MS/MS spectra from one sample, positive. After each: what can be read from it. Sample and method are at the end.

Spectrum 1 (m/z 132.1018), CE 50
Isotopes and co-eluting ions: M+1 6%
++++ [over 70%] | 86.096 [C5H12N+ (loss of CH2O2)]
++ [10 to 30%] | 44.049 [C2H6N+ (loss of C4H8O2)]
+ [up to 10%] | 41.039 [C3H5+ (loss of C3H9NO2)]	43.054 [C3H7+ (loss of C3H7NO2)]	57.033	58.029	68.049	69.070 [C5H9+ (loss of CH5NO2)]	86.060	132.102 [precursor]
ID: C6H13NO2, [M+H]+: Leucine or an isomer (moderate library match). CC(C)CC(N)C(=O)O Alternative with the same formula: Norleucine (CCCCC(N)C(=O)O). (Organic acids and derivatives > Carboxylic acids and derivatives). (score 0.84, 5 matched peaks). Retention time: 13.9 min.

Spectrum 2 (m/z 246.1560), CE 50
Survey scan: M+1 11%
++++ [over 70%] | 70.065 [C4H8N+]
++ [10 to 30%] | 60.056	246.156 [precursor]
+ [up to 10%] | 72.081 [C4H10N+]	84.081 [C5H10N+]	98.060 [C5H8NO+]	112.087 [C5H10N3+]	116.070 [C5H10NO2+]	124.076	158.093 [C6H12N3O2+ (loss of C3H8N2O)]	170.081	175.119 [C6H15N4O2+ (loss of C3H5NO)]	186.124 [C8H16N3O2+ (loss of CH4N2O)]	187.108 [C8H15N2O3+ (loss of CH5N3)]	229.130 [C9H17N4O3+ (loss of NH3)]
ID: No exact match. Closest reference: 2-(2-amino-5-carbamimidamidopentanamido)-3-methylpentanoic acid, CCC(C)C(NC(=O)C(N)CCCN=C(N)N)C(=O)O ([M+H]+ 288.2030), shifted by -42.0470 (-C3H6). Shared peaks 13, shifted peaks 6. Formula C9H19N5O3, [M+H]+. The link is tentative. Retention time: 13.9 min.

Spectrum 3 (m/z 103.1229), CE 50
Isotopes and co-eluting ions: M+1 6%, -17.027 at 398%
++++ [over 70%] | 86.096 [C5H12N+ (loss of NH3)]
+ [up to 10%] | 69.070
ID: Likely formula C5H14N2 ([M+H]+, ion C5H15N2+). Class: Organonitrogen compounds. Estimated probability 0.88. Retention time: 13.9 min.
Possible structures for C5H14N2 [M+H]+ (probability): Dimethylaminopropylamine, CN(C)CCCN 13%; Cadaverine, NCCCCCN 11%; N-Isopropylethylenediamine, CC(C)NCCN 6%; N'-methyl-N'-propan-2-ylmethanediamine, CC(C)N(C)CN 4%; none of these 66%

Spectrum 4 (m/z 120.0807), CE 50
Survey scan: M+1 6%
++++ [over 70%] | 120.081 [precursor]
+++ [30 to 70%] | 103.054 [C8H7+ (loss of NH3)]
++ [10 to 30%] | 56.049 [C3H6N+ (loss of C5H4)]	74.060
+ [up to 10%] | 42.034	57.034	77.039 [C6H5+ (loss of C2H5N)]	91.054 [C7H7+ (loss of CH3N)]	93.070 [C7H9+ (loss of HCN)]	102.055	105.045
ID: Composition C8H10N+; not identified further. Possibly formed in the source. Estimated probability 1.00. Retention time: 13.9 min.

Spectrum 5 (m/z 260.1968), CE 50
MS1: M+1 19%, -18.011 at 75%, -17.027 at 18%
++++ [over 70%] | 84.081 [C5H10N+]
++ [10 to 30%] | 86.096 [C5H12N+]	130.086 [C6H12NO2+]
+ [up to 10%] | 69.070 [C5H9+]	70.065	123.131	125.933	129.102 [C6H13N2O+]	147.040	147.113 [C6H15N2O2+]
ID: Likely formula C12H25N3O3 ([M+H]+, ion C12H26N3O3+). Class: Carboxylic acids and derivatives. Estimated probability 0.98. Retention time: 13.9 min.

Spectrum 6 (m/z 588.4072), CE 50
++++ [over 70%] | 84.081 [C5H10N+]	129.102 [C6H13N2O+]
+++ [30 to 70%] | 70.065 [C4H8N+]	72.081 [C4H10N+]	86.097 [C5H12N+]
++ [10 to 30%] | 106.032	185.167	230.149 [C10H20N3O3+]	456.152	488.886	506.986
ID: Likely formula C27H53N7O7 ([M+H]+, ion C27H54N7O7+). Class: Polypeptides. Estimated probability 0.96. Retention time: 13.9 min.
Possible structures for C27H53N7O7 [M+H]+ (probability): CCC(C)C(NC(=O)C(N)C(C)C)C(=O)NC(C(=O)NC(CCCCN)C(=O)NC(CCCCN)C(=O)O)C(C)O (in silico) 15%; none of these 85%

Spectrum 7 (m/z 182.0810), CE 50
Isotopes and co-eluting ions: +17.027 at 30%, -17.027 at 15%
++++ [over 70%] | 91.054 [C7H7+ benzyl/tropylium]	119.049 [C8H7O+ (loss of CH5NO2)]	123.044 [C7H7O2+ (loss of C2H5NO)]	136.076 [C8H10NO+ tyrosine immonium]
+++ [30 to 70%] | 63.987	95.050 [C6H7O+ from *c1ccc(O)cc1]
++ [10 to 30%] | 42.027
ID: Neutral formula C9H11NO3 ([M+H]+); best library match Tyrosine, SMILES Oc1ccc(CC(N)C(=O)O)cc1. Belongs to Organic acids and derivatives > Carboxylic acids and derivatives. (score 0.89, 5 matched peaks). Retention time: 13.9 min.

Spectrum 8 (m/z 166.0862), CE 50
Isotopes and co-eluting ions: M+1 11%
++++ [over 70%] | 120.081 [C8H10N+ (loss of CH2O2)]
++ [10 to 30%] | 103.054 [C8H7+ (loss of CH5NO2)]
+ [up to 10%] | 79.054 [C6H7+ (loss of C3H5NO2)]	93.070 [C7H9+ (loss of C2H3NO2)]	107.049 [C7H7O+ (loss of C2H5NO)]
ID: Level 2: Phenylalanine | C9H11NO2 | [M+H]+ | C(=O)(O)C(N)Cc1ccccc1. (Organic acids and derivatives / Carboxylic acids and derivatives). Retention time: 13.9 min.

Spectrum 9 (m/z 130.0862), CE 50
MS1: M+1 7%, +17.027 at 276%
++++ [over 70%] | 70.065 [C4H8N+ (loss of C2H4O2)]	84.081 [C5H10N+ (loss of CH2O2)]
+++ [30 to 70%] | 130.086 [precursor]
+ [up to 10%] | 56.049	84.044 [C4H6NO+ (loss of C2H6O)]
ID: Composition C6H12NO2+; not identified further. Class: Carboxylic acids and derivatives. Possibly formed in the source. Estimated probability 1.00. Retention time: 13.9 min.

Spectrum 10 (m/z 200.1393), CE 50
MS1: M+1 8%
++++ [over 70%] | 84.081 [C5H10N+]	129.102 [C6H13N2O+ (loss of C3H5NO)]
++ [10 to 30%] | 99.055 [C4H7N2O+]	183.113 [C9H15N2O2+ (loss of NH3)]
+ [up to 10%] | 101.107	127.050	155.118	200.140 [precursor]
ID: Composition C9H18N3O2+; not identified further. Estimated probability 0.99. Retention time: 13.9 min.

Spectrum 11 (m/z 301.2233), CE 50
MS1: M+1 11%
++++ [over 70%] | 84.081 [C5H10N+]
+++ [30 to 70%] | 110.097 [C7H12N+]
++ [10 to 30%] | 58.065 [C3H8N+]	70.065 [C4H8N+]	173.129 [C8H17N2O2+]
+ [up to 10%] | 56.050 [C3H6N+]	82.065 [C5H8N+]	85.947	127.124 [C7H15N2+]	130.086 [C6H12NO2+]	155.119	284.197	293.970	301.224 [precursor]
ID: Likely formula C14H28N4O3 ([M+H]+, ion C14H29N4O3+). Class: Carboxylic acids and derivatives. Estimated probability 0.85. Retention time: 13.9 min.

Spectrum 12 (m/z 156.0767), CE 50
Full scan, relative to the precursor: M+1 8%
++++ [over 70%] | 110.071 [C5H8N3+ histidine immonium]
++ [10 to 30%] | 83.060 [C4H7N2+ from *Cc1cnc[nH]1]	93.045 [C5H5N2+ (loss of CH5NO2)]
+ [up to 10%] | 82.052	95.060 [C5H7N2+ (loss of CH3NO2)]	96.928	124.919	136.139	156.077 [precursor]
ID: Putatively histidine (C6H9N3O2, [M+H]+): NC(Cc1cnc[nH]1)C(=O)O. Compound class: Carboxylic acids and derivatives. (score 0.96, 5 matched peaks). Retention time: 13.9 min.

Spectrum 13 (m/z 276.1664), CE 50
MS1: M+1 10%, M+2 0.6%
++++ [over 70%] | 70.065 [C4H8N+]
++ [10 to 30%] | 60.056	112.087 [C5H10N3+]	175.119 [C6H15N4O2+]	276.167 [precursor]
+ [up to 10%] | 56.049	71.049	74.060 [C3H8NO+]	115.087 [C5H11N2O+]	116.071 [C5H10NO2+]	130.097 [C5H12N3O+]	158.092 [C6H12N3O2+]	217.119 [C9H17N2O4+ (loss of CH5N3)]	241.129 [C10H17N4O3+ (loss of H2O + NH3)]	259.140 [C10H19N4O4+ (loss of NH3)]
ID: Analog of Valylarginine (CC(C)C(N)C(=O)NC(CCCN=C(N)N)C(=O)O); mass difference +1.9793, +O -CH2. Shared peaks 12, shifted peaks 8. Likely C10H21N5O4, observed as [M+H]+. The scaffold is a hypothesis. Retention time: 13.9 min.

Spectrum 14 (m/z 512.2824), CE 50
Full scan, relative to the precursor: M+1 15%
++++ [over 70%] | 110.071 [C5H8N3+]
+++ [30 to 70%] | 223.155 [C11H19N4O+]
++ [10 to 30%] | 83.060 [C4H7N2+]	84.081 [C5H10N+]	86.096 [C5H12N+]	178.134 [C10H16N3+]	251.151 [C12H19N4O2+]
+ [up to 10%] | 70.065 [C4H8N+]	94.085	95.060 [C5H7N2+]	140.986	147.113 [C6H15N2O2+]	162.076 [C6H12NO4+]	248.817	274.913
ID: Composition C22H38N7O7+; not identified further. Class: Polypeptides. Estimated probability 0.97. Retention time: 14.0 min.

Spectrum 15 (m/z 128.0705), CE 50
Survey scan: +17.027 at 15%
++++ [over 70%] | 82.065 [C5H8N+ (loss of CH2O2)]
+++ [30 to 70%] | 55.054 [C4H7+ (loss of C2H3NO2)]	128.071 [precursor]
++ [10 to 30%] | 70.065 [C4H8N+ (loss of C2H2O2)]	100.076 [C5H10NO+ (loss of CO)]
+ [up to 10%] | 54.049	55.957	67.893	73.913	99.085
ID: Composition C6H10NO2+; not identified further. Estimated probability 1.00. Retention time: 14.0 min.

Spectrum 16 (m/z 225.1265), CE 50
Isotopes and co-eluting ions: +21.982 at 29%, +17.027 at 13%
++++ [over 70%] | 58.065 [C3H8N+]
+++ [30 to 70%] | 168.069 [C5H14NO3S+ (loss of C3H7N)]
++ [10 to 30%] | 84.044 [C4H6NO+]	86.097 [C5H12N+]	162.104	225.127 [precursor]
+ [up to 10%] | 183.918
ID: Composition C8H21N2O3S+; not identified further. Class: Organic sulfonic acids and derivatives. Estimated probability 1.00. Retention time: 14.0 min.
Possible structures for C8H21N2O3S [M]+ (probability): 3-aminopropyl-dimethyl-(3-sulfopropyl)azanium, C[N+](C)(CCCN)CCCS(=O)(=O)O 30%; none of these 70%

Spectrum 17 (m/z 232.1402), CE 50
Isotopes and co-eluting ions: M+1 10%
++++ [over 70%] | 70.065 [C4H8N+]
+++ [30 to 70%] | 72.081 [C4H10N+]	116.070 [C5H10NO2+]
++ [10 to 30%] | 60.056	84.081 [C5H10N+]	86.097 [C5H12N+]	87.100	100.051 [C3H6N3O+]	112.087 [C5H10N3+]	115.087 [C5H11N2O+]	158.093 [C6H12N3O2+ (loss of C2H6N2O)]	173.092 [C7H13N2O3+ (loss of CH5N3)]	175.119 [C6H15N4O2+ (loss of C2H3NO)]	232.141 [precursor]
+ [up to 10%] | 55.054 [C4H7+]	73.084	85.084	215.114 [C8H15N4O3+ (loss of NH3)]
ID: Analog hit: Valylarginine | CC(C)C(N)C(=O)NC(CCCN=C(N)N)C(=O)O | [M+H]+ | delta -42.0470 | -C3H6. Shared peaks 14, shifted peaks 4. Ion C8H18N5O3+, neutral C8H17N5O3. The link is tentative. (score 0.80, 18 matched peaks). Retention time: 14.0 min.

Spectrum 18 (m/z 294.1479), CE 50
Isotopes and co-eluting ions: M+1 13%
++++ [over 70%] | 84.081 [C5H10N+]
++ [10 to 30%] | 129.102 [C6H13N2O+]
+ [up to 10%] | 56.050 [C3H6N+]	74.023	101.107 [C5H13N2+]	128.094	166.053	230.150 [C10H20N3O3+ (loss of CH4OS)]	294.145 [precursor]
ID: Likely formula C11H23N3O4S ([M+H]+, ion C11H24N3O4S+). Class: Carboxylic acids and derivatives. Estimated probability 0.96. Retention time: 14.0 min.
Possible structures for C11H23N3O4S [M+H]+ (probability): 2-(2,6-diaminohexanoylamino)-4-methylsulfinylbutanoic acid, CS(=O)CCC(NC(=O)C(N)CCCCN)C(=O)O 25%; CS(=O)CCC(N)C(=O)NC(CCCCN)C(=O)O (in silico) 6%; none of these 69%

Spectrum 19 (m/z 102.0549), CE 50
++++ [over 70%] | 56.049 [C3H6N+ (loss of CH2O2)]
++ [10 to 30%] | 84.044 [C4H6NO+ (loss of H2O)]	102.055 [precursor]
ID: Composition C4H8NO2+; not identified further. Possibly formed in the source. Estimated probability 1.00. Retention time: 14.0 min.

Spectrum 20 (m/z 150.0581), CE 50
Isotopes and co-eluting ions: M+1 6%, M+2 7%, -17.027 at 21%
++++ [over 70%] | 56.049 [C3H6N+ (loss of C2H6O2S)]	61.011 [C2H5S+ (loss of C3H7NO2)]
++ [10 to 30%] | 87.026 [C4H7S+ (loss of CH5NO2)]	102.055 [C4H8NO2+ (loss of CH4S)]	104.053 [C4H10NS+ (loss of CH2O2)]	133.032 [C5H9O2S+ (loss of NH3)]
+ [up to 10%] | 74.024 [C2H4NO2+ (loss of C3H8S)]	74.060 [C3H8NO+ (loss of C2H4OS)]
ID: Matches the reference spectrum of Methionine. Formula C5H11NO2S, ion [M+H]+, structure CSCCC(N)C(=O)O. (Organic acids and derivatives / Carboxylic acids and derivatives). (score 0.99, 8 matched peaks). Retention time: 14.0 min.

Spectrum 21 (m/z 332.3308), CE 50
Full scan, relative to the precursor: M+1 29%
++++ [over 70%] | 91.054 [C7H7+]
+++ [30 to 70%] | 58.065 [C3H8N+]	332.331 [precursor]
++ [10 to 30%] | 84.081 [C5H10N+]	240.269 [C16H34N+ (loss of C7H8)]
+ [up to 10%] | 52.987	129.102	130.087
ID: Composition C23H42N+; not identified further. Class: Benzene and substituted derivatives. Estimated probability 1.00. Retention time: 14.0 min.

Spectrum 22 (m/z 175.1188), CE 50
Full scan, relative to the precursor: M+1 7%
++++ [over 70%] | 70.065 [C4H8N+]
++ [10 to 30%] | 60.056	72.081 [C4H10N+]	116.070 [C5H10NO2+ from *CCCC(N)C(=O)O]	175.119 [precursor]
+ [up to 10%] | 71.050 [C4H7O+]	84.081	90.094	130.098 [C5H12N3O+ (loss of CH3NO)]	132.065
ID: Level 2: Arginine | C6H14N4O2 | [M+H]+ | N=C(N)NCCCC(N)C(=O)O. Compound class: Organic acids and derivatives / Carboxylic acids and derivatives. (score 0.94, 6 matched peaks). Retention time: 14.0 min.

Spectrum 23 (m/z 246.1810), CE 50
++++ [over 70%] | 70.065 [C4H8N+]
++ [10 to 30%] | 60.056
+ [up to 10%] | 84.081 [C5H10N+]	98.060	112.087 [C5H10N3+]	124.075	170.081	175.119	186.123	187.108 [C8H15N2O3+ (loss of C3H9N)]	212.103	229.130
ID: Composition C11H24N3O3+; not identified further. Class: Carboxylic acids and derivatives. Estimated probability 0.98. Retention time: 14.0 min.

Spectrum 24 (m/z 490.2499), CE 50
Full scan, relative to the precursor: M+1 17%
++++ [over 70%] | 84.081 [C5H10N+]
+++ [30 to 70%] | 129.103 [C6H13N2O+]
++ [10 to 30%] | 70.065 [C4H8N+]	96.917	110.998	120.989
ID: Composition C20H36N5O9+; not identified further. Estimated probability 1.00. Retention time: 14.0 min.

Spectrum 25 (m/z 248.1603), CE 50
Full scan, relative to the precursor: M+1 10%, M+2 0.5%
++++ [over 70%] | 84.081 [C5H10N+]
+ [up to 10%] | 56.049	74.060 [C3H8NO+]	101.107	129.102 [C6H13N2O+]	130.086 [C6H12NO2+]	147.113	248.160 [precursor]
ID: Likely formula C10H21N3O4 ([M+H]+, ion C10H22N3O4+). Class: Carboxylic acids and derivatives. Estimated probability 1.00. Retention time: 14.0 min.
Possible structures for C10H21N3O4 [M+H]+ (probability): Lysyl threonine, CC(O)C(NC(=O)C(N)CCCCN)C(=O)O 29%; Thr-Lys, CC(O)C(N)C(=O)NC(CCCCN)C(=O)O 5%; none of these 66%

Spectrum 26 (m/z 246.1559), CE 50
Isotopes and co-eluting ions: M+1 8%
++++ [over 70%] | 70.065 [C4H8N+]
++ [10 to 30%] | 60.056	246.156 [precursor]
+ [up to 10%] | 84.081 [C5H10N+]	98.060 [C5H8NO+]	112.087 [C5H10N3+]	116.070 [C5H10NO2+]	124.075	170.081	175.119 [C6H15N4O2+ (loss of C3H5NO)]	186.124 [C8H16N3O2+ (loss of CH4N2O)]	187.108 [C8H15N2O3+ (loss of CH5N3)]	229.130 [C9H17N4O3+ (loss of NH3)]
ID: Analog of 2-(2-amino-5-carbamimidamidopentanamido)-3-methylpentanoic acid (CCC(C)C(NC(=O)C(N)CCCN=C(N)N)C(=O)O); mass difference -42.0470, -C3H6. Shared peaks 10, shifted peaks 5. Likely C9H19N5O3, observed as [M+H]+. The link is tentative. Retention time: 14.0 min.

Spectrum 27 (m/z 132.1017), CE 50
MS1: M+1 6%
++++ [over 70%] | 86.096 [C5H12N+ (loss of CH2O2)]
++ [10 to 30%] | 44.049 [C2H6N+ (loss of C4H8O2)]
+ [up to 10%] | 41.039 [C3H5+ (loss of C3H9NO2)]	43.054 [C3H7+ (loss of C3H7NO2)]	56.049	57.033	58.029	68.049	69.070 [C5H9+ (loss of CH5NO2)]	70.065	86.060	132.102 [precursor]
ID: Formula C6H13NO2, ion [M+H]+. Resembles Leucine (CC(C)CC(N)C(=O)O) but not peak for peak; possibly an isomer. The spectrum does not separate it from Norleucine (CCCCC(N)C(=O)O). Class: Organic acids and derivatives > Carboxylic acids and derivatives. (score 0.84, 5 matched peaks). Retention time: 14.0 min.

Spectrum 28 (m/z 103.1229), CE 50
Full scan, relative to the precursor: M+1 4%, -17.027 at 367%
++++ [over 70%] | 86.096 [C5H12N+ (loss of NH3)]
+ [up to 10%] | 69.070	77.039	103.123 [precursor]
ID: Cadaverine, NCCCCCN; C5H14N2, [M+H]+. No standard was run. Class: Organonitrogen compounds. Estimated probability 0.91. Retention time: 14.0 min.
Possible structures for C5H14N2 [M+H]+ (probability): Cadaverine, NCCCCCN 91%; none of these 9%

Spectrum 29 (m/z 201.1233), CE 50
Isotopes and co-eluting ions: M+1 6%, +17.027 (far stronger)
++++ [over 70%] | 84.081 [C5H10N+]
+ [up to 10%] | 56.049 [C3H6N+]	67.054 [C5H7+]	85.065	201.123 [precursor]
ID: Composition C9H17N2O3+; not identified further. Class: Carboxylic acids and derivatives. Possibly formed in the source. Estimated probability 0.99. Retention time: 14.0 min.

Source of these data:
Organism or sample type: Escherichia coli
Acquired on: Thermo Orbitrap Exploris 240
Strain: clinical isolate
Time: 2 h
Treatment: untreated growth control
Material: culture supernatant
Sample: timepoint: 2h; sample source: E coli bacteria medium supernatant
Data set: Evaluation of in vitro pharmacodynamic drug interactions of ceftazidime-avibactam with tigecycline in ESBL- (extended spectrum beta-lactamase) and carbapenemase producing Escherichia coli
